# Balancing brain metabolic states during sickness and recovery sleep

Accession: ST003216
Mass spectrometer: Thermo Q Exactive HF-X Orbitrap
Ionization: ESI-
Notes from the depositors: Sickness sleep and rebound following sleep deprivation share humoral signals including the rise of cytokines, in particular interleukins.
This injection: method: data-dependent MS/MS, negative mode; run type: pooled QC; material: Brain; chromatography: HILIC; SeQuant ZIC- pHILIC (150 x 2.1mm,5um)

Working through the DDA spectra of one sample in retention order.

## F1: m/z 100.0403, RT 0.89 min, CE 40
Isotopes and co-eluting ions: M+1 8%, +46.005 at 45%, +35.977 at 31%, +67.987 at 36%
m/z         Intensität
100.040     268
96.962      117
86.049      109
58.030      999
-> C4H6NO2-; most likely C4H7NO2 as [M-H]-. No structure assigned. Confidence 0.90.
Structure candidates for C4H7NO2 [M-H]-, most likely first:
Diacetamide, CC(=O)NC(C)=O, p=35%
none of these, p=65%
Annotated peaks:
58.030: C2H4NO- loss of C2H2O
100.040: precursor

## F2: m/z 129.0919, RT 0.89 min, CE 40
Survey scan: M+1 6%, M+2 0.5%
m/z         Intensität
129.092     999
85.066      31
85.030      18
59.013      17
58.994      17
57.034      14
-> C7H13O2-; most likely C7H14O2 as [M-H]-. No structure assigned. Likely class: Fatty Acyls. Confidence 0.98.
Structure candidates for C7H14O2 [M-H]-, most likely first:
3,4-dimethyl valeric acid, CC(C)C(C)CC(=O)O, p=5%
2,2-Dimethylpentanoic acid, CCCC(C)(C)C(=O)O, p=5%
2-Ethyl-2-methylbutanoic acid, CCC(C)(CC)C(=O)O, p=4%
2,2,3-trimethylbutanoic acid, CC(C)C(C)(C)C(=O)O, p=4%
none of these, p=82%
Annotated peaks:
57.034: C3H5O- loss of C4H8O
59.013: C2H3O2- loss of C5H10
85.030: C4H5O2- loss of C3H8
85.066: C5H9O- loss of C2H4O
129.092: precursor

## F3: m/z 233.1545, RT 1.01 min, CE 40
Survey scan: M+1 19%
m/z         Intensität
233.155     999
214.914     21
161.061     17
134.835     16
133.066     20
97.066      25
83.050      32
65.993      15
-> Ion formula C15H21O2-; adduct and structure open. Confidence 0.98.
Annotated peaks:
83.050: C5H7O-
97.066: C6H9O-
133.066: C9H9O-
161.061: C10H9O2- loss of C5H12
233.155: precursor

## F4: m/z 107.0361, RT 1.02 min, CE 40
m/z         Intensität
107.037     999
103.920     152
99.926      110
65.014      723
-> Ion formula C4H3N4-; adduct and structure open. Possibly formed in the source. Confidence 1.00.
Annotated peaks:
65.014: C3HN2- loss of CH2N2
107.037: precursor

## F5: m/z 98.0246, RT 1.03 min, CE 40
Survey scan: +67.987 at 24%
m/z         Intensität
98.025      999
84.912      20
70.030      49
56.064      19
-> Ion formula C4H4NO2-; adduct and structure open. Confidence 1.00.
Annotated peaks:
70.030: C3H4NO- loss of CO
98.025: precursor

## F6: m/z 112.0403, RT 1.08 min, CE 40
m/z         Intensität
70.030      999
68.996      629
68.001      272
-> C5H6NO2-; most likely C5H7NO2 as [M-H]-. No structure assigned. Confidence 0.94.
Structure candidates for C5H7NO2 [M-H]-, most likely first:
Glutarimide, O=C1CCCC(=O)N1, p=13%
N-(1-hydroxyethenyl)prop-2-enamide, C=CC(=O)NC(=C)O, p=13%
none of these, p=74%
Annotated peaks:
70.030: C3H4NO- loss of C2H2O

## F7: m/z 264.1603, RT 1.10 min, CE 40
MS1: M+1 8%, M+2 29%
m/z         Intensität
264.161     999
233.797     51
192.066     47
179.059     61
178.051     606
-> C15H22NO3-; most likely C15H23NO3 as [M-H]-. No structure assigned. Confidence 0.99.
Annotated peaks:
178.051: C9H8NO3- loss of C6H14
179.059: C9H9NO3-•
192.066: C10H10NO3- loss of C5H12
264.161: precursor

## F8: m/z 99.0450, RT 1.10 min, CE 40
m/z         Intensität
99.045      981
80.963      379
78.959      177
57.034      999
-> C5H7O2-; most likely C5H8O2 as [M-H]-. No structure assigned. Likely class: Organooxygen compounds. Confidence 0.98.
Structure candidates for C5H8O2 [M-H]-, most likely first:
penta-1,4-diene-2,4-diol, C=C(O)CC(=C)O, p=30%
none of these, p=70%
Annotated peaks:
57.034: C3H5O- loss of C2H2O
99.045: precursor

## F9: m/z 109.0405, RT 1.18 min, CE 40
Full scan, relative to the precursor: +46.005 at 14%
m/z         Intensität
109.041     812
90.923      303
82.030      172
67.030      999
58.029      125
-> C5H5N2O-; most likely C5H6N2O as [M-H]-. No structure assigned. Confidence 0.99.
Structure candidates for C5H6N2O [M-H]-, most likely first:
1-Acetylimidazole, CC(=O)n1ccnc1, p=30%
1-acetylaziridine-2-carbonitrile, CC(=O)N1CC1C#N, p=10%
N-[(Z)-2-cyanoethenyl]acetamide, CC(=O)NC=CC#N, p=7%
N-(1-cyanoethenyl)acetamide, C=C(C#N)NC(C)=O, p=4%
none of these, p=49%
Annotated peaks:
67.030: C3H3N2- loss of C2H2O
82.030: C4H4NO- loss of HCN
109.041: precursor

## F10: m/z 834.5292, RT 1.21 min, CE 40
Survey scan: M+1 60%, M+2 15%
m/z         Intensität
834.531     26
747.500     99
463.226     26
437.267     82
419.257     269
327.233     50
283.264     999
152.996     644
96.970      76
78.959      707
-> phosphatidylserine; PS 18:0_22:6; C46H78NO10P; [M-H]-.
Annotated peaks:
78.959: O3P-
96.970: H2O4P-
152.996: C3H6O5P-
283.264: C18H35O2-
327.233: C22H31O2-
419.257: C21H40O6P-
437.267: C21H42O7P-
834.531: precursor

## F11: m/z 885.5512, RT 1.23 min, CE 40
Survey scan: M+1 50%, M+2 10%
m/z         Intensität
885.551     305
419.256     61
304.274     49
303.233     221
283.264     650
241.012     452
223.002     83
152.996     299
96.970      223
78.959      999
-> Level 3: PI 18:0_20:4 | C47H83O13P | [M-H]-. Double-bond positions are not determined.
Annotated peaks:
78.959: O3P-
96.970: H2O4P-
152.996: C3H6O5P-
223.002: C6H8O7P-
241.012: C6H10O8P-
283.264: C18H35O2-
303.233: C20H31O2-
419.256: C21H40O6P-
885.551: precursor

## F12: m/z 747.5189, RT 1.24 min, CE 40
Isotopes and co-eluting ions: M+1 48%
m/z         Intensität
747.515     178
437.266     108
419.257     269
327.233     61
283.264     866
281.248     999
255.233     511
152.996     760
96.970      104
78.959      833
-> phosphatidylglycerol (or its isomer BMP); PG 16:0_18:1; C40H77O10P; [M-H]-.
Annotated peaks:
78.959: O3P-
96.970: H2O4P-
152.996: C3H6O5P-
255.233: C16H31O2-
281.248: C18H33O2-
283.264: C18H35O2-
327.233: C22H31O2-
419.257: C21H40O6P-
437.266: C21H42O7P-
747.515: precursor

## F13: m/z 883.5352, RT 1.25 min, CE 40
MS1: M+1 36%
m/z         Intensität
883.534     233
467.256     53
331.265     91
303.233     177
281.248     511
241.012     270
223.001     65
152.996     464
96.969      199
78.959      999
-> Lipid: PI 18:1_20:4 (C47H81O13P, [M-H]-).
Annotated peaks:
78.959: O3P-
96.969: H2O4P-
152.996: C3H6O5P-
223.001: C6H8O7P-
241.012: C6H10O8P-
281.248: C18H33O2-
303.233: C20H31O2-
467.256: C25H40O6P-
883.534: precursor

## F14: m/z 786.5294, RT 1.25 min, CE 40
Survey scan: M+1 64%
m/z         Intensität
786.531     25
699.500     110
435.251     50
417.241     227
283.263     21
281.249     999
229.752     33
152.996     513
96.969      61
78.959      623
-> phosphatidylserine; PS 18:1_18:1; C42H78NO10P; [M-H]-. Double-bond positions are not determined.
Annotated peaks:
78.959: O3P-
96.969: H2O4P-
152.996: C3H6O5P-
281.249: C18H33O2-
417.241: C21H38O6P-
435.251: C21H40O7P-
786.531: precursor

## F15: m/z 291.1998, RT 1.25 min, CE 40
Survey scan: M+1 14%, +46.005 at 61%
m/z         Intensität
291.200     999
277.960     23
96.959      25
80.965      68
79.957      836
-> C15H31O3S-; most likely C15H32O3S as [M-H]-. No structure assigned. Likely class: Organic sulfonic acids and derivatives. Confidence 0.98.
Structure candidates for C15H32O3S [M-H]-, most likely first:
pentadecane-1-sulfonic acid, CCCCCCCCCCCCCCCS(=O)(=O)O, p=25%
none of these, p=75%
Annotated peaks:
80.965: HO3S-
291.200: precursor

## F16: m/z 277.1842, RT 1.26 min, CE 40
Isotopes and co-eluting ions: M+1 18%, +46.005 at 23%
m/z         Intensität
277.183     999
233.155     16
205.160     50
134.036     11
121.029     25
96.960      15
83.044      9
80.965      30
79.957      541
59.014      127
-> C14H29O3S-; most likely C14H30O3S as [M-H]-. No structure assigned. Likely class: Organic sulfonic acids and derivatives. Confidence 0.96.
Structure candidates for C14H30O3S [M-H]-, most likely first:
tetradecane-1-sulfonic acid, CCCCCCCCCCCCCCS(=O)(=O)O, p=46%
tetradecane-6-sulfonic acid, CCCCCCCCC(CCCCC)S(=O)(=O)O, p=3%
tetradecane-5-sulfonic acid, CCCCCCCCCC(CCCC)S(=O)(=O)O, p=3%
none of these, p=48%
Annotated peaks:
59.014: C2H3O2-
80.965: HO3S-
205.160: C14H21O- loss of H8O2S
277.183: precursor

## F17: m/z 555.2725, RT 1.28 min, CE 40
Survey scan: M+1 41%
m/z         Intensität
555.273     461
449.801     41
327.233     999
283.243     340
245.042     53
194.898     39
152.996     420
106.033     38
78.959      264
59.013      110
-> Level 3: LPG 22:6 | C28H45O9P | [M-H]-.
Annotated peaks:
59.013: C2H3O2-
78.959: O3P-
152.996: C3H6O5P-
245.042: C6H14O8P-
283.243: C21H31-
327.233: C22H31O2-
555.273: precursor

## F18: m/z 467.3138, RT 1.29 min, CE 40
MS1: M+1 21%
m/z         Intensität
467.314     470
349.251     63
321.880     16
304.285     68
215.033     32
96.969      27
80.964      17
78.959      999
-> C23H48O7P-; most likely C23H49O7P as [M-H]-. No structure assigned. Likely class: Organic phosphoric acids and derivatives. Confidence 0.77.
Structure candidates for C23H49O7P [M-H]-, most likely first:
CCCCCCCCCCCCCCCCCCOP(=O)(O)OCC(CO)(CO)CO (in silico), p=15%
none of these, p=85%
Annotated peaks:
78.959: O3P-
349.251: C18H38O4P-
467.314: precursor

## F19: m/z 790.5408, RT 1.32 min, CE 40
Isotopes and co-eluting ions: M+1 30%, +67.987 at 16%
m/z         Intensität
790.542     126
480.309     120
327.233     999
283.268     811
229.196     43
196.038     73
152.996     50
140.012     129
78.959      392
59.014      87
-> C45H77NO8P-; most likely C45H78NO8P as [M-H]-. No structure assigned. Likely class: Glycerophospholipids. Confidence 0.98.
Annotated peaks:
59.014: C2H3O2-
78.959: O3P-
140.012: C2H7NO4P-
152.996: C3H6O5P-
196.038: C5H11NO5P-
229.196: C17H25-
327.233: C22H31O2-
480.309: C23H47NO7P-
790.542: precursor

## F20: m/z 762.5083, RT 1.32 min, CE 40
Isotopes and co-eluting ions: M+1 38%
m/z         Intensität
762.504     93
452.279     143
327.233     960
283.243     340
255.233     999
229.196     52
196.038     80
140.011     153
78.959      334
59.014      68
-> phosphatidylethanolamine; PE 16:0_22:6; C43H74NO8P; [M-H]-.
Annotated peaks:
59.014: C2H3O2-
78.959: O3P-
140.011: C2H7NO4P-
196.038: C5H11NO5P-
229.196: C17H25-
255.233: C16H31O2-
283.243: C21H31-
327.233: C22H31O2-
452.279: C28H38NO4-
762.504: precursor

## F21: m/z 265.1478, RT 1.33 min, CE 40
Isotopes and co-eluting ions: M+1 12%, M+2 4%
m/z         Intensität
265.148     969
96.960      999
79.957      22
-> Dodecyl sulfate, CCCCCCCCCCCCOS(=O)(=O)O or a close isomer (C12H26O4S, [M-H]-). Likely class: Organic sulfuric acids and derivatives. Confidence 0.91.
Structure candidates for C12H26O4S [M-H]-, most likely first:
Dodecyl sulfate, CCCCCCCCCCCCOS(=O)(=O)O, p=91%
none of these, p=9%
Annotated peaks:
96.960: HO4S-
265.148: precursor

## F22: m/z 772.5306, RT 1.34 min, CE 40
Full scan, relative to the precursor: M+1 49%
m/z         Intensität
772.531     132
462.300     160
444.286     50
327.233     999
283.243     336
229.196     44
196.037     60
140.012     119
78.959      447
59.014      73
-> C45H75NO7P-; most likely C45H76NO7P as [M-H]-. No structure assigned. Likely class: Glycerophospholipids. Confidence 1.00.
Annotated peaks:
59.014: C2H3O2-
78.959: O3P-
140.012: C2H7NO4P-
196.037: C5H11NO5P-
229.196: C17H25-
283.243: C21H31-
327.233: C22H31O2-
772.531: precursor

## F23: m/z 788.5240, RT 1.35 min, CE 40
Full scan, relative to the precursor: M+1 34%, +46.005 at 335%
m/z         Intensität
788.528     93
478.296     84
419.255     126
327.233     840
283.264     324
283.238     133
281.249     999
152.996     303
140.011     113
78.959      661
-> Lipid: PE 18:1_22:6 (C45H76NO8P, [M-H]-).
Annotated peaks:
78.959: O3P-
140.011: C2H7NO4P-
152.996: C3H6O5P-
281.249: C18H33O2-
283.264: C18H35O2-
327.233: C22H31O2-
419.255: C21H40O6P-
478.296: C30H40NO4-
788.528: precursor

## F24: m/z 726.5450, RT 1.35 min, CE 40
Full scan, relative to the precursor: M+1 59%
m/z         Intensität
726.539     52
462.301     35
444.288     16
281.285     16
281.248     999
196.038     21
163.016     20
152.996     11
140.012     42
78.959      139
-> Lipid PE O-36:3 (C41H78NO7P, [M-H]-); chains and positions are not fixed. Confidence 0.96.
Annotated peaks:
78.959: O3P-
140.012: C2H7NO4P-
281.248: C18H33O2-
726.539: precursor

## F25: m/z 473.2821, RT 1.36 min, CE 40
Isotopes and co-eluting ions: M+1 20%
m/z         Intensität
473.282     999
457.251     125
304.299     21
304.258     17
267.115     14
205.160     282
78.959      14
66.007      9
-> C28H42O4P-; most likely C28H43O4P as [M-H]-. No structure assigned. Confidence 0.98.
Structure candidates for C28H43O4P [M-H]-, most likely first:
bis(2,4-ditert-butylphenyl) hydrogen phosphate, CC(C)(C)c1ccc(OP(=O)(O)Oc2ccc(C(C)(C)C)cc2C(C)(C)C)c(C(C)(C)C)c1, p=44%
bis(3,5-ditert-butyl-4-hydroxyphenyl)phosphinic acid, CC(C)(C)c1cc(P(=O)(O)c2cc(C(C)(C)C)c(O)c(C(C)(C)C)c2)cc(C(C)(C)C)c1O, p=11%
bis(3,5-ditert-butylphenyl) hydrogen phosphate, CC(C)(C)c1cc(OP(=O)(O)Oc2cc(C(C)(C)C)cc(C(C)(C)C)c2)cc(C(C)(C)C)c1, p=4%
none of these, p=41%
Annotated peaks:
78.959: O3P-
205.160: C14H21O-
267.115: C14H20O3P-
457.251: C27H38O4P- loss of CH4
473.282: precursor

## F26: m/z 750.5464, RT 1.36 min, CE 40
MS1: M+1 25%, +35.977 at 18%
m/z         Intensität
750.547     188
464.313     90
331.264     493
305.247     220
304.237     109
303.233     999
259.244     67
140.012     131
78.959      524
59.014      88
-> C43H77NO7P-; most likely C43H78NO7P as [M-H]-. No structure assigned. Likely class: Glycerophospholipids. Confidence 0.93.
Annotated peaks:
59.014: C2H3O2-
78.959: O3P-
140.012: C2H7NO4P-
259.244: C19H31-
303.233: C20H31O2-
305.247: C20H33O2-
331.264: C22H35O2-
750.547: precursor

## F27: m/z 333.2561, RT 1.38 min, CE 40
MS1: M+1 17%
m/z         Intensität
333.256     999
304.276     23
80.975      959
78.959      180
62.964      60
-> C18H38O3P-; most likely C18H39O3P as [M-H]-. No structure assigned. Confidence 0.95.
Structure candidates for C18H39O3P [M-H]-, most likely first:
CCCCCCCCCCCCCCCCCCO[PH](=O)O, p=29%
octadecan-3-yl dihydrogen phosphite, CCCCCCCCCCCCCCCC(CC)OP(O)O, p=3%
CC(C)CCCCCCCCCCCCCCCOP(O)O (in silico), p=3%
none of these, p=65%
Annotated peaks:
78.959: O3P-
80.975: H2O3P-
333.256: precursor

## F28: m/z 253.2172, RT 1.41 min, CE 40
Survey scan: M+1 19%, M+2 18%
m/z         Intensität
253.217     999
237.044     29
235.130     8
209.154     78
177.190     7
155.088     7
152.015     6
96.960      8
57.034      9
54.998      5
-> Ion formula C16H29O2-; adduct and structure open. Possibly formed in the source. Confidence 0.99.
Annotated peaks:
57.034: C3H5O-
209.154: C13H21O2- loss of C3H8
253.217: precursor

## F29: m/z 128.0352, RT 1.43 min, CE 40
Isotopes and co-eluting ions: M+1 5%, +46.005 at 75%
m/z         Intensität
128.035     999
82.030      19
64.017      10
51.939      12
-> Ion formula C5H6NO3-; adduct and structure open. Confidence 1.00.
Annotated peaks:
82.030: C4H4NO- loss of CH2O2
128.035: precursor

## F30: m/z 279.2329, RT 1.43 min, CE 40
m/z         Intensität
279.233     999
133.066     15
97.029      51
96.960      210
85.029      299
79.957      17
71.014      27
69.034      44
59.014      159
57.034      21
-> C18H31O2-; most likely C18H32O2 as [M-H]-. No structure assigned. Likely class: Fatty Acyls. Confidence 0.94.
Annotated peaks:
57.034: C3H5O-
59.014: C2H3O2-
69.034: C4H5O-
71.014: C3H3O2-
85.029: C4H5O2-
97.029: C5H5O2-
133.066: C9H9O-
279.233: precursor

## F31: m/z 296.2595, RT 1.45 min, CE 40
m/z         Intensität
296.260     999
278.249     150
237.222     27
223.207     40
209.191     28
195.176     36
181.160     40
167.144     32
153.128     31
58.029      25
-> C18H34NO2-; most likely C18H35NO2 as [M-H]-. No structure assigned. Confidence 0.97.
Annotated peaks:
58.029: C2H4NO-
153.128: C10H17O-
167.144: C11H19O-
181.160: C12H21O-
195.176: C13H23O-
209.191: C14H25O- loss of C4H9NO
223.207: C15H27O- loss of C3H7NO
237.222: C16H29O- loss of C2H5NO
278.249: C18H32NO- loss of H2O
296.260: precursor

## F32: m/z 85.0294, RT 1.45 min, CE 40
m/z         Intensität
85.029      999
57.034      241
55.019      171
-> C4H5O2-; most likely C4H6O2 as [M-H]-. No structure assigned. Confidence 0.99.
Structure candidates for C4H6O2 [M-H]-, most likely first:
Methacrylic acid, C=C(C)C(=O)O, p=33%
Crotonic acid, CC=CC(=O)O, p=14%
none of these, p=53%
Annotated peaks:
55.019: C3H3O- loss of CH2O
57.034: C3H5O- loss of CO
85.029: precursor

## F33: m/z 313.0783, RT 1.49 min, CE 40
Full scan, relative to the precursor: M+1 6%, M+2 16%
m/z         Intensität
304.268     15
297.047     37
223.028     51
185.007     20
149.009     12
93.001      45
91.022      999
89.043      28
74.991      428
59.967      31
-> C11H21O6S2- fits the precursor and fragments; [M-H]- of C11H22O6S2. Structure not assigned.
Annotated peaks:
74.991: C2H3OS-
91.022: C3H7OS-
93.001: C2H5O2S-
223.028: C7H11O6S- loss of C4H10S

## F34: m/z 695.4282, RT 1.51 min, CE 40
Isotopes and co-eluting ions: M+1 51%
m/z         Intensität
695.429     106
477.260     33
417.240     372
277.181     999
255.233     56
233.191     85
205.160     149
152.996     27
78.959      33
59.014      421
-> Neutral formula C40H60N2O8 ([M-H]-); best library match Antioxidant 697, SMILES CC(C)(C)c1cc(CCC(=O)OCCNC(=O)C(=O)NCCOC(=O)CCc2cc(C(C)(C)C)c(O)c(C(C)(C)C)c2)cc(C(C)(C)C)c1O.
Annotated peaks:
59.014: C2H3O2- acetate or sugar cross-ring ion
205.160: C14H21O-
233.191: C16H25O-
277.181: C17H25O3-
417.240: C23H33N2O5-
477.260: C25H37N2O7-
695.429: precursor

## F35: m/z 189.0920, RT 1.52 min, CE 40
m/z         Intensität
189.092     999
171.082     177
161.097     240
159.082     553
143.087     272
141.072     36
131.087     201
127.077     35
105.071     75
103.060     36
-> Ion formula C12H13O2-; adduct and structure open. Likely class: Benzene and substituted derivatives. Confidence 1.00.
Annotated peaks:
105.071: C8H9- loss of C4H4O2
131.087: C10H11- loss of C2H2O2
141.072: C11H9- loss of CH4O2
143.087: C11H11- loss of CH2O2
159.082: C11H11O- loss of CH2O
161.097: C11H13O- loss of CO
171.082: C12H11O- loss of H2O
189.092: precursor

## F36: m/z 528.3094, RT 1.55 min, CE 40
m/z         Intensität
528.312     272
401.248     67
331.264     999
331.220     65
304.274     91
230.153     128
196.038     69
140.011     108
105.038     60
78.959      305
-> Fragments are those of a lysophosphatidylethanolamine. Mass fits LPE 22:4, C27H48NO7P, as [M-H]-. Double-bond position and branching are not determined.
Annotated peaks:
78.959: O3P-
140.011: C2H7NO4P-
196.038: C5H11NO5P-
331.264: C22H35O2-
528.312: precursor

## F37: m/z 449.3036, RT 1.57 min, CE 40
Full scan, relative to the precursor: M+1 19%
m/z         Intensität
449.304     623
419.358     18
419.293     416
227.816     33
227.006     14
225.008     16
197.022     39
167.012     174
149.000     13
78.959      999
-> C23H46O6P-; most likely C23H47O6P as [M-H]-. No structure assigned. Confidence 0.74.
Structure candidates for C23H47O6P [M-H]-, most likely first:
CCCCCCCCCCCCCCCCCCOP1(=O)OCC(CO)(CO)CO1 (in silico), p=10%
none of these, p=90%
Annotated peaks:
78.959: O3P-
167.012: C4H8O5P-
419.293: C22H44O5P- loss of CH2O
449.304: precursor

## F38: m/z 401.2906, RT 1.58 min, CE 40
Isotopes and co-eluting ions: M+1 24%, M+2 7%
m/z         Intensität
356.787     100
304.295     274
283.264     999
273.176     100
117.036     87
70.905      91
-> Ion formula C22H41O6-; adduct and structure open. Confidence 0.97.
Annotated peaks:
283.264: C18H35O2-
